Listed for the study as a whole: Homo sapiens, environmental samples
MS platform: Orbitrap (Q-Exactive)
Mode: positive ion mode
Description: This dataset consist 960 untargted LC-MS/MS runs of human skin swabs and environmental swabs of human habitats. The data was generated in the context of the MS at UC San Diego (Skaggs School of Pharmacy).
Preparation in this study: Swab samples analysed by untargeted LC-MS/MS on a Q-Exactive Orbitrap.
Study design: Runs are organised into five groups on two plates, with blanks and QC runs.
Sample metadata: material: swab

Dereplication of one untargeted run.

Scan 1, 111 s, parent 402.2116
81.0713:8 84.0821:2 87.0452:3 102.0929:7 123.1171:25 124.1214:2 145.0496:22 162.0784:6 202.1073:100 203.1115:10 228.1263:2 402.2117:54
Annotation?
Likely formula C19H31NO8 ([M+H]+, ion C19H32NO8+). Class: Carboxylic acids and derivatives. Confidence 0.98.
Peak formulas, by exact mass: 402.2117 precursor; 202.1073 C9H16NO4+; 145.0496 C6H9O4+
Structure candidates for C19H31NO8 [M+H]+, most likely first: 0.22 CC1(C)CC(OC(=O)CCC(=O)O)CC(C)(C)N1CCOC(=O)CCC(=O)O (in silico); 0.78 not listed

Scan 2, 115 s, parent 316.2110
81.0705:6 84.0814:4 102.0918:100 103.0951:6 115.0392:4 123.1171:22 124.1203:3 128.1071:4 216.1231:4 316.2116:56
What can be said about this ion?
Likely formula C16H29NO5 ([M+H]+, ion C16H30NO5+). Class: Fatty Acyls. Confidence 0.92.
Peak formulas, by exact mass: 316.2116 precursor; 115.0392 C5H7O3+; 102.0918 C5H12NO+; 84.0814 C5H10N+; 81.0705 C6H9+
Structure candidates for C16H29NO5 [M+H]+, most likely first: 0.11 COC(=O)CCC(=O)OCCN1C(C)(C)CC(O)CC1(C)C; 0.03 CC1(C)CC(OC(=O)CCCC(=O)O)CC(C)(C)N1CCO (in silico); 0.03 COC(=O)CCC(=O)OC1CC(C)(C)N(CCO)C(C)(C)C1 (in silico); 0.83 not listed

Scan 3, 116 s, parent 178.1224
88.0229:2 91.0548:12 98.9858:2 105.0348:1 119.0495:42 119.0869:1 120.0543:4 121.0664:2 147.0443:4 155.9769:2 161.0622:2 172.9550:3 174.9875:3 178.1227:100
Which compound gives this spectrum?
The ion is C11H16NO+. Confidence 1.00.
Peak formulas, by exact mass: 178.1227 precursor; 119.0495 C8H7O+ (loss of C3H9N); 91.0548 C7H7+ (loss of C4H9NO)

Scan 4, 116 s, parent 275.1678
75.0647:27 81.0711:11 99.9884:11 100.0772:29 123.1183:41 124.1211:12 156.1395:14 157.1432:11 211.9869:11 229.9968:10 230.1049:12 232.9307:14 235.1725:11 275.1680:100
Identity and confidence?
Unknown.

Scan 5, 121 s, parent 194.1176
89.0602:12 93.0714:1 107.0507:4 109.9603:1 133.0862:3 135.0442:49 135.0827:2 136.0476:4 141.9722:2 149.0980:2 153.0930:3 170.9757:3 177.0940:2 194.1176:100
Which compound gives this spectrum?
The ion is C11H16NO2+. Confidence 0.99.
Peak formulas, by exact mass: 194.1176 precursor; 135.0442 C8H7O2+ (loss of C3H9N)

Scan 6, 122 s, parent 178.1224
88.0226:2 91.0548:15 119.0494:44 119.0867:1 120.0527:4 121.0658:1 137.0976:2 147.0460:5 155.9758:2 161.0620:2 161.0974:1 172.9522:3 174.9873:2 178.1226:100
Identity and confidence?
The ion is C11H16NO+. Confidence 1.00.
Peak formulas, by exact mass: 178.1226 precursor; 119.0494 C8H7O+ (loss of C3H9N); 91.0548 C7H7+ (loss of C4H9NO)

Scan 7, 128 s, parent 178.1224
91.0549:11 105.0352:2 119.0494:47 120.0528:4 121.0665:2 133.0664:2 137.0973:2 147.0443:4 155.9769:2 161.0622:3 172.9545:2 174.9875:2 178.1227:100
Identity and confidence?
The ion is C11H16NO+. Confidence 1.00.
Peak formulas, by exact mass: 178.1227 precursor; 119.0494 C8H7O+ (loss of C3H9N); 91.0549 C7H7+ (loss of C4H9NO)

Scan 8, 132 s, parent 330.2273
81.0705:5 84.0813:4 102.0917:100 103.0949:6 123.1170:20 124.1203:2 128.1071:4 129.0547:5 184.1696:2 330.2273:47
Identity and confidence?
Likely formula C17H31NO5 ([M+H]+, ion C17H32NO5+). Class: Fatty Acyls. Confidence 0.90.
Peak formulas, by exact mass: 330.2273 precursor; 129.0547 C6H9O3+; 102.0917 C5H12NO+; 81.0705 C6H9+
Structure candidates for C17H31NO5 [M+H]+, most likely first: 0.20 CCOC(=O)CCC(=O)OC1CC(C)(C)N(CCO)C(C)(C)C1 (in silico); 0.03 CCOC(=O)CCC(=O)OC(C)N1C(C)(C)CC(O)CC1(C)C; 0.77 not listed

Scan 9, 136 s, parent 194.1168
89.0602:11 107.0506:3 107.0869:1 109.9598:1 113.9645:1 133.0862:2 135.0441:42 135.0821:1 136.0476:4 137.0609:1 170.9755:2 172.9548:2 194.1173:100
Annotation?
The ion is C11H16NO2+. Confidence 0.99.
Peak formulas, by exact mass: 194.1173 precursor; 135.0441 C8H7O2+ (loss of C3H9N)

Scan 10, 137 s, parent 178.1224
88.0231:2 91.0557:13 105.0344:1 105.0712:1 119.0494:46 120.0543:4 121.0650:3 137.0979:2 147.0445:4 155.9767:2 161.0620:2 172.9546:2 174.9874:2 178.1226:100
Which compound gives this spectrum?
The ion is C11H16NO+. Confidence 1.00.
Peak formulas, by exact mass: 178.1226 precursor; 121.0650 C8H9O+ (loss of C3H7N); 119.0494 C8H7O+ (loss of C3H9N)

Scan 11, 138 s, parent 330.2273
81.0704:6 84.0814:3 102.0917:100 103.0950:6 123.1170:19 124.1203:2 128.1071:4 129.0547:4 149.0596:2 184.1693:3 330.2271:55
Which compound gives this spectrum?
Likely formula C17H31NO5 ([M+H]+, ion C17H32NO5+). Class: Fatty Acyls. Confidence 0.90.
Peak formulas, by exact mass: 330.2271 precursor; 129.0547 C6H9O3+; 102.0917 C5H12NO+; 81.0704 C6H9+
Structure candidates for C17H31NO5 [M+H]+, most likely first: 0.20 CCOC(=O)CCC(=O)OC1CC(C)(C)N(CCO)C(C)(C)C1 (in silico); 0.03 CCOC(=O)CCC(=O)OC(C)N1C(C)(C)CC(O)CC1(C)C; 0.77 not listed

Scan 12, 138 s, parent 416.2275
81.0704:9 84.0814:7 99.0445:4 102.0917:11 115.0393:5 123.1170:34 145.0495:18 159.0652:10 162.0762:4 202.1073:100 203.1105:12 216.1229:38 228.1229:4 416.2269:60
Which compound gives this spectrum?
Likely formula C20H33NO8 ([M+H]+, ion C20H34NO8+). Confidence 0.95.
Peak formulas, by exact mass: 416.2269 precursor; 228.1229 C11H18NO4+; 216.1229 C10H18NO4+; 202.1073 C9H16NO4+; 162.0762 C6H12NO4+; 159.0652 C7H11O4+; 145.0495 C6H9O4+; 115.0393 C5H7O3+; 102.0917 C5H12NO+; 99.0445 C5H7O2+; 84.0814 C5H10N+; 81.0704 C6H9+
